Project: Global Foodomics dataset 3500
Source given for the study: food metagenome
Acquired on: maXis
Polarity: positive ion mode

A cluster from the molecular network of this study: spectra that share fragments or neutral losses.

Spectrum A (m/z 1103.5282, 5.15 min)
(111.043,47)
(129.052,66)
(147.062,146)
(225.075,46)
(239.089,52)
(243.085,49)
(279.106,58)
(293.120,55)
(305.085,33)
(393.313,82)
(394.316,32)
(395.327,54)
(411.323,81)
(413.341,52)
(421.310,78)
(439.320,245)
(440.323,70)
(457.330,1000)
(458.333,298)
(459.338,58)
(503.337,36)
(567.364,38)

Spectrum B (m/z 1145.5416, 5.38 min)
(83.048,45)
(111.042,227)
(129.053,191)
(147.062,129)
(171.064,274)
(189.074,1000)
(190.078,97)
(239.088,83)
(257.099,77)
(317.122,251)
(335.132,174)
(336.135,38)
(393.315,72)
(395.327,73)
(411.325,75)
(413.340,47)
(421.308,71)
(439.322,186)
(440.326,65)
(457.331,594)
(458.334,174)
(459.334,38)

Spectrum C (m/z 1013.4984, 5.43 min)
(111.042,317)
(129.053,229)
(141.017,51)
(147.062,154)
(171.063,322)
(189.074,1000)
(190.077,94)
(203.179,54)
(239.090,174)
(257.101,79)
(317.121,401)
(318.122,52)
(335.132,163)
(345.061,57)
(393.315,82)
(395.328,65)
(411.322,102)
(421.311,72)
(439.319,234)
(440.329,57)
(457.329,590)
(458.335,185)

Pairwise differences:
B - C: 132.043 (+C5H8O4)
B - A: 42.013 (+C2H2O)

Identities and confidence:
B: Level 3: C55H84O25 | [M+H]+ | CC(=O)OC1C(C)OC(OC(=O)C23CCC(C)(C)CC2C2=CCC4C5(C)CC(O)C(OC6OC(C(=O)O)C(O)C(O)C6O)C(C)(C(=O)O)C5CCC4(C)C2(C)CC3)C(OC2OC(C)C(O)C(O)C2O)C1OC1OCC(O)(CO)C1O or isomer. Belongs to Lipids and lipid-like molecules > Prenol lipids.
C: Composition C50H77O21+; not identified further. Class: Prenol lipids. (p = 0.97)
A: Composition C53H83O24+; not identified further. Class: Prenol lipids. (p = 0.95)
